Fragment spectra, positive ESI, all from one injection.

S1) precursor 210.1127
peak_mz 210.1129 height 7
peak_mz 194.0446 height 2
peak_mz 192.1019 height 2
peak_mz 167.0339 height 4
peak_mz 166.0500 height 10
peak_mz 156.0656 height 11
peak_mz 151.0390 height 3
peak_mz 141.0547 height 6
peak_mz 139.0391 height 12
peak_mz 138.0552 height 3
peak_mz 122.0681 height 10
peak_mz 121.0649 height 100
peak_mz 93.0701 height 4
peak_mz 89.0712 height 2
Likely formula C11H15NO3 ([M+H]+, ion C11H16NO3+). Retention time: 0.6 min.
Annotated peaks: 210.1129 C11H16NO3+ (precursor); 166.0500 C8H8NO3+; 156.0656 C7H10NO3+; 141.0547 C7H9O3+; 139.0391 C7H7O3+; 121.0649 C8H9O+; 93.0701 C7H9+

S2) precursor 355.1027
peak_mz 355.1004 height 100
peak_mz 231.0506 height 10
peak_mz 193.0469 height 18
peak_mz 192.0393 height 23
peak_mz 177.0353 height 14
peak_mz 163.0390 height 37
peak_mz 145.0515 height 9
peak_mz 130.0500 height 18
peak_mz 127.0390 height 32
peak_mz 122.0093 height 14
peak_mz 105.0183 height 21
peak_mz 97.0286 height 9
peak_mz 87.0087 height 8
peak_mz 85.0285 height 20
Ion formula C16H19O9+; adduct and structure open. Retention time: 0.6 min.
Annotated peaks: 355.1004 C16H19O9+ (precursor); 231.0506 C9H11O7+; 163.0390 C9H7O3+; 127.0390 C6H7O3+; 105.0183 C3H5O4+; 97.0286 C5H5O2+; 87.0087 C3H3O3+; 85.0285 C4H5O2+

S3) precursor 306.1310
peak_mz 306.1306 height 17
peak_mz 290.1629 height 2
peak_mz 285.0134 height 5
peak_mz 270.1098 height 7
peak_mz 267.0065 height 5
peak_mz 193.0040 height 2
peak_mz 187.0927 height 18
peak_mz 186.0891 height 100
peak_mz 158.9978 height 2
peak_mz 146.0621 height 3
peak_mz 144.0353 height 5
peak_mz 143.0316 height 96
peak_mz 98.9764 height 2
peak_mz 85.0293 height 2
Likely formula C14H21NO5 ([M+Na]+, ion C14H21NNaO5+). Retention time: 0.9 min.
Structure candidates for C14H21NO5 [M+Na]+, most likely first: 3,4,5,6-tetrahydroxy-2-(2-phenylethylamino)hexanal, O=CC(NCCc1ccccc1)C(O)C(O)C(O)CO (0.19); none of these (0.81)
Annotated peaks: 306.1306 C14H21NNaO5+ (precursor); 186.0891 C10H13NNaO+; 143.0316 C4H8NaO4+

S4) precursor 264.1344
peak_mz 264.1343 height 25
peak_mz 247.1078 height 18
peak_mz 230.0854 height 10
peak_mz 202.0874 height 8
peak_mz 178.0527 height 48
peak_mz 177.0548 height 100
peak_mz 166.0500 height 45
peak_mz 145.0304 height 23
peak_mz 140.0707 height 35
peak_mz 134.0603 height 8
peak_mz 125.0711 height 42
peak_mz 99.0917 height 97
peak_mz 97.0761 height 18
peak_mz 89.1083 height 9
Likely formula C13H17N3O3 ([M+H]+, ion C13H18N3O3+). Retention time: 1.1 min.
Annotated peaks: 264.1343 C13H18N3O3+ (precursor); 247.1078 C13H15N2O3+; 202.0874 C12H12NO2+; 177.0548 C10H9O3+; 166.0500 C8H8NO3+; 140.0707 C7H10NO2+; 134.0603 C8H8NO+; 125.0711 C6H9N2O+; 99.0917 C5H11N2+; 97.0761 C5H9N2+; 89.1083 C4H13N2+

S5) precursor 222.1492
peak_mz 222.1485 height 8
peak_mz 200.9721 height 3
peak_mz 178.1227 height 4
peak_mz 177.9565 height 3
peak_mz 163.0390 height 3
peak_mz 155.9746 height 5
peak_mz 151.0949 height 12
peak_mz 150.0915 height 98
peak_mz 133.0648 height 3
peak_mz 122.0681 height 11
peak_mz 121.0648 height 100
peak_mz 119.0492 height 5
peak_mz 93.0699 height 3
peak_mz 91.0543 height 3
Ion formula C13H20NO2+; adduct and structure open. Retention time: 1.2 min.
Annotated peaks: 222.1485 C13H20NO2+ (precursor); 178.1227 C11H16NO+; 150.0915 C9H12NO+; 121.0648 C8H9O+; 119.0492 C8H7O+

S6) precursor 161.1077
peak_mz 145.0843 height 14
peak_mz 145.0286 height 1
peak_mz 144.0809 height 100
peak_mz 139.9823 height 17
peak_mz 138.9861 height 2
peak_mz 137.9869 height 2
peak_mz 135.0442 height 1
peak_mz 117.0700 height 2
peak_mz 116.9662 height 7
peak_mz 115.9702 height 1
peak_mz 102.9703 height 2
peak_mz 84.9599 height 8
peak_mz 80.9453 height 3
Likely formula C10H12N2 ([M+H]+, ion C10H13N2+). Likely class: Indoles and derivatives. Retention time: 1.4 min.
Structure candidates for C10H12N2 [M+H]+, most likely first: Tryptamine, NCCc1c[nH]c2ccccc12 (0.38); 1-(1H-indol-3-yl)ethanamine, CC(N)c1c[nH]c2ccccc12 (0.03); none of these (0.59)
Annotated peaks: 144.0809 C10H10N+

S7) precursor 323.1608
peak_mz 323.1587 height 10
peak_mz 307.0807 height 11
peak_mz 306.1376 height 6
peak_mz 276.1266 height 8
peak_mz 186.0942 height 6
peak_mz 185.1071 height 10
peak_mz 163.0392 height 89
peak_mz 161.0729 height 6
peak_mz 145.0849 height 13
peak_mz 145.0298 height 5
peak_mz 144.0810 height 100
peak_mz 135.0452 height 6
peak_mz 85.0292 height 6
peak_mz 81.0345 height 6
Likely formula C16H22N2O5 ([M+H]+, ion C16H23N2O5+). Retention time: 1.5 min.
Structure candidates for C16H22N2O5 [M+H]+, most likely first: OCC1OC(O)C(NCCc2c[nH]c3ccccc23)C(O)C1O (in silico) (0.09); O=CC(NCCc1c[nH]c2ccccc12)C(O)C(O)C(O)CO (in silico) (0.03); OCC1OC(NCCc2c[nH]c3ccccc23)C(O)C(O)C1O (in silico) (0.03); none of these (0.85)
Annotated peaks: 323.1587 C16H23N2O5+ (precursor); 185.1071 C12H13N2+; 163.0392 C9H7O3+; 144.0810 C10H10N+; 135.0452 C8H7O2+; 85.0292 C4H5O2+; 81.0345 C5H5O+

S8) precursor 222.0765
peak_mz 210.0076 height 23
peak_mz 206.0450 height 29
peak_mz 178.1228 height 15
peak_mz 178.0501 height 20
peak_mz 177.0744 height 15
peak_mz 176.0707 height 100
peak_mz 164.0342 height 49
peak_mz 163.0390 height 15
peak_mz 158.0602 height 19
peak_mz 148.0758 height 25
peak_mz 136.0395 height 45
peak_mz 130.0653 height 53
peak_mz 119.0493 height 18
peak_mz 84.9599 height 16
Likely formula C11H11NO4 ([M+H]+, ion C11H12NO4+). Retention time: 1.8 min.
Annotated peaks: 206.0450 C10H8NO4+; 178.0501 C9H8NO3+; 176.0707 C10H10NO2+; 164.0342 C8H6NO3+; 163.0390 C9H7O3+; 158.0602 C10H8NO+; 148.0758 C9H10NO+; 136.0395 C7H6NO2+; 130.0653 C9H8N+; 119.0493 C8H7O+

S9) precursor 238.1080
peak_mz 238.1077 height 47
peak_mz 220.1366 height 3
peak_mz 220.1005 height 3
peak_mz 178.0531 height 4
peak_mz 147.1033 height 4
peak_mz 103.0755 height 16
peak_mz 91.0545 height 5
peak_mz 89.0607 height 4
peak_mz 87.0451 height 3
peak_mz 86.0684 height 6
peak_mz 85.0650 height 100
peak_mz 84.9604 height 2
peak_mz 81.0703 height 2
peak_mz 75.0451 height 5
Best ion formula, uncertain: C12H16NO4+. Retention time: 2.2 min.
Annotated peaks: 238.1077 C12H16NO4+ (precursor); 103.0755 C5H11O2+; 91.0545 C7H7+; 85.0650 C5H9O+; 75.0451 C3H7O2+

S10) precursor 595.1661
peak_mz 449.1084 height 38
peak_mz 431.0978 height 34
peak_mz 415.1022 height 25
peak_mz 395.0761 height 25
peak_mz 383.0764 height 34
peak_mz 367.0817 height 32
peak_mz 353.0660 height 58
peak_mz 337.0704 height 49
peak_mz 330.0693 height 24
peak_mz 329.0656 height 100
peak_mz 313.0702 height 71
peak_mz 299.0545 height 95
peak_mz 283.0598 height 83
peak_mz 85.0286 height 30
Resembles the [M+H-H2O]+ spectrum of Neoeriocitrin (CC1OC(OC2C(Oc3cc(O)c4c(c3)OC(c3ccc(O)c(O)c3)CC4=O)OC(CO)C(O)C2O)C(O)C(O)C1O, m/z 579.1708); the precursor differs by +O. Ion formula C27H31O15+. Suggests an extra oxygen (hydroxylated or oxidized form). The link is tentative. Retention time: 2.2 min.
Annotated peaks: 449.1084 C21H21O11+; 431.0978 C21H19O10+; 415.1022 C21H19O9+; 383.0764 C20H15O8+; 367.0817 C20H15O7+; 353.0660 C19H13O7+; 337.0704 C19H13O6+; 329.0656 C17H13O7+; 313.0702 C17H13O6+; 299.0545 C16H11O6+; 283.0598 C16H11O5+; 85.0286 C4H5O2+

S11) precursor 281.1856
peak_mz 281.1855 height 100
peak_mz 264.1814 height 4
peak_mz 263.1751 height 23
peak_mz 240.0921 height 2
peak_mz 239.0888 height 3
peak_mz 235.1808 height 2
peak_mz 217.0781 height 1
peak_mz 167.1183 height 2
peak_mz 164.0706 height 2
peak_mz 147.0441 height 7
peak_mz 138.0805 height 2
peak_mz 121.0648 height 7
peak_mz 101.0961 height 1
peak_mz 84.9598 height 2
Ion formula C15H25N2O3+; adduct and structure open. Retention time: 2.3 min.
Annotated peaks: 281.1855 C15H25N2O3+ (precursor); 263.1751 C15H23N2O2+; 235.1808 C14H23N2O+; 167.1183 C9H15N2O+; 164.0706 C9H10NO2+; 147.0441 C9H7O2+; 121.0648 C8H9O+; 101.0961 C6H13O+

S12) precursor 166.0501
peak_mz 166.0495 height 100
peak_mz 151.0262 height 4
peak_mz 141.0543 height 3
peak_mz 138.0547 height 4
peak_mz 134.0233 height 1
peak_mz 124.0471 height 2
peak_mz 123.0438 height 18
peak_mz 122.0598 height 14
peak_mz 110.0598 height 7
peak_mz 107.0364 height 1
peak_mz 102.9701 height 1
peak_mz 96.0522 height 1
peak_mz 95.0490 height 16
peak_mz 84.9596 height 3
Tentative: Coixol (C8H7NO3, [M+H]+), COc1ccc2[nH]c(=O)oc2c1, or a close isomer. Class: Organoheterocyclic compounds > Benzoxazoles. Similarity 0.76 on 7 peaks. Retention time: 2.3 min.
Annotated peaks: 166.0495 C8H8NO3+ (precursor); 151.0262 C7H5NO3+•; 138.0547 C7H8NO2+; 123.0438 C7H7O2+; 122.0598 C7H8NO+; 110.0598 C6H8NO+; 95.0490 C6H7O+

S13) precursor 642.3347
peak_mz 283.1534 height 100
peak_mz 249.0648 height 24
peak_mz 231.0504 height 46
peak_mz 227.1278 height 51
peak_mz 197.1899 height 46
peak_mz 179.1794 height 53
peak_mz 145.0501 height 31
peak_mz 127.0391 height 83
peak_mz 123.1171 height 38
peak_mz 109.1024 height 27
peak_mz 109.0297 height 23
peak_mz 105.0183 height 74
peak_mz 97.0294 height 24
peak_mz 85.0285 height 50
Ion formula C28H52NO15+; adduct and structure open. Likely class: Prenol lipids. Retention time: 2.5 min.
Annotated peaks: 283.1534 C15H23O5+; 249.0648 C12H11NO5+•; 231.0504 C9H11O7+; 227.1278 C12H19O4+; 197.1899 C13H25O+; 179.1794 C13H23+; 145.0501 C6H9O4+; 127.0391 C6H7O3+; 123.1171 C9H15+; 105.0183 C3H5O4+; 97.0294 C5H5O2+; 85.0285 C4H5O2+

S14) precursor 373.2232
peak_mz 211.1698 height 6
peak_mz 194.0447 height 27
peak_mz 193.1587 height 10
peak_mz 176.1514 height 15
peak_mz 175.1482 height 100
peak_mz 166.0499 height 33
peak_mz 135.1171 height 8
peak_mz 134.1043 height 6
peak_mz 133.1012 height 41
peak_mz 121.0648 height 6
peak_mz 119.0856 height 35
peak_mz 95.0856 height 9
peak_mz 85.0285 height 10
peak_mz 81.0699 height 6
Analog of Linarionoside B (CC1=C(CCC(C)OC2OC(CO)C(O)C(O)C2O)C(C)(C)CC(O)C1); mass difference -2.0157, -H2. Formula C19H32O7, [M+H]+. The link is tentative. Retention time: 2.5 min.
Annotated peaks: 211.1698 C13H23O2+; 193.1587 C13H21O+; 175.1482 C13H19+; 135.1171 C10H15+; 133.1012 C10H13+; 119.0856 C9H11+; 95.0856 C7H11+; 85.0285 C4H5O2+; 81.0699 C6H9+

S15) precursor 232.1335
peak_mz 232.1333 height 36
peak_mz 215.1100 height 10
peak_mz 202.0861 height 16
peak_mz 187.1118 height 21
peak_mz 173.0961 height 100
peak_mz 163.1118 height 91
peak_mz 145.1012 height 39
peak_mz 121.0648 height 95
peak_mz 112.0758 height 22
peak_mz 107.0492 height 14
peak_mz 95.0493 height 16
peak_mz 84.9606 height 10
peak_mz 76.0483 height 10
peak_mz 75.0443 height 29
Ion formula C14H18NO2+; adduct and structure open. Retention time: 2.6 min.
Annotated peaks: 232.1333 C14H18NO2+ (precursor); 202.0861 C12H12NO2+; 187.1118 C13H15O+; 173.0961 C12H13O+; 163.1118 C11H15O+; 145.1012 C11H13+; 121.0648 C8H9O+; 112.0758 C6H10NO+; 107.0492 C7H7O+; 95.0493 C6H7O+; 75.0443 C3H7O2+

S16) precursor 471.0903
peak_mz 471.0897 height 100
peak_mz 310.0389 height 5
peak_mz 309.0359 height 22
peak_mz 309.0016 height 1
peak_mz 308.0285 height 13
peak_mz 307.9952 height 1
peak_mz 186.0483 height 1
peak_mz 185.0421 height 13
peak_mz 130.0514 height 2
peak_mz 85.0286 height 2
Ion formula C21H20NaO11+; adduct and structure open. Likely class: Flavonoids. Retention time: 2.7 min.
Annotated peaks: 471.0897 C21H20NaO11+ (precursor); 309.0359 C15H10NaO6+; 308.0285 C15H9NaO6+•; 185.0421 C6H10NaO5+; 85.0286 C4H5O2+

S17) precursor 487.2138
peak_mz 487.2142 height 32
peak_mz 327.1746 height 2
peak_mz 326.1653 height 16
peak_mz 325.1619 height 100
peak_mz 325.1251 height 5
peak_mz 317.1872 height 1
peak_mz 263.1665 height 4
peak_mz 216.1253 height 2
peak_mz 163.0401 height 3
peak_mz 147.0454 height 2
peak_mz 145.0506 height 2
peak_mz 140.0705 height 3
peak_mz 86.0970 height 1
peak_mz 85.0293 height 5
Likely formula C21H36O11 ([M+Na]+, ion C21H36NaO11+). Retention time: 2.8 min.
Annotated peaks: 487.2142 C21H36NaO11+ (precursor); 325.1619 C15H26NaO6+; 325.1251 C14H22NaO7+; 85.0293 C4H5O2+

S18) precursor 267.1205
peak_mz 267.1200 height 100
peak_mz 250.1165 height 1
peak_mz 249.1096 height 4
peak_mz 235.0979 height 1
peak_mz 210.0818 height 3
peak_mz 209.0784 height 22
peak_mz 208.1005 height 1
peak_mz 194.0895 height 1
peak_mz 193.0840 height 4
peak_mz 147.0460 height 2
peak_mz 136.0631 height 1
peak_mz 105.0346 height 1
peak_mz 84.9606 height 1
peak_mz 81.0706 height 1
Likely formula C12H20O5 ([M+Na]+, ion C12H20NaO5+). Retention time: 2.8 min.
Annotated peaks: 267.1200 C12H20NaO5+ (precursor); 249.1096 C12H18NaO4+; 209.0784 C9H14NaO4+; 193.0840 C9H14NaO3+

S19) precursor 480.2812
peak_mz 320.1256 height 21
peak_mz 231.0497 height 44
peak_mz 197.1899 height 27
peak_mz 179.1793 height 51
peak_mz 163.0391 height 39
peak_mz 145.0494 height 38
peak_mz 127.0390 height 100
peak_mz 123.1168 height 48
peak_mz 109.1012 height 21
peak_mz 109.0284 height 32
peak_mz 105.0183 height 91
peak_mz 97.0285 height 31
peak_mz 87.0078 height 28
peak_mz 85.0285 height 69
Likely formula C22H38O10 ([M+NH4]+, ion C22H42NO10+). Retention time: 2.9 min.
Annotated peaks: 231.0497 C9H11O7+; 197.1899 C13H25O+; 179.1793 C13H23+; 163.0391 C9H7O3+; 145.0494 C6H9O4+; 127.0390 C6H7O3+; 123.1168 C9H15+; 109.1012 C8H13+; 109.0284 C6H5O2+; 105.0183 C3H5O4+; 97.0285 C5H5O2+; 87.0078 C3H3O3+; 85.0285 C4H5O2+

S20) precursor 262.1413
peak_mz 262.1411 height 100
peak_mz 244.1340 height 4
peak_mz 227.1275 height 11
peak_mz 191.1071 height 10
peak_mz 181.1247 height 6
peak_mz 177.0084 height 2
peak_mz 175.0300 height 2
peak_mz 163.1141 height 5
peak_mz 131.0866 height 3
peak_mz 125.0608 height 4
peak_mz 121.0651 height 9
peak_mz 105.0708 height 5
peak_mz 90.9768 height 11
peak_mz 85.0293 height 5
Ion formula C13H21NNaO3+; adduct and structure open. Another ion of the same compound would help confirm this. Retention time: 3.0 min.
Annotated peaks: 262.1411 C13H21NNaO3+ (precursor); 191.1071 C12H15O2+; 131.0866 C10H11+; 125.0608 C7H9O2+; 121.0651 C8H9O+; 105.0708 C8H9+; 85.0293 C4H5O2+

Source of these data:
Source: Zea mays with Bacillus subtilis
Instrument: Q-Exactive
Preparation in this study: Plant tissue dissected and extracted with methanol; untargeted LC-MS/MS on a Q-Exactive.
Run details: treatment: Bacillus subtilis inoculation; material: corn plant tissue; extract: methanol
Data set: Corn-Bacillus Interaction V
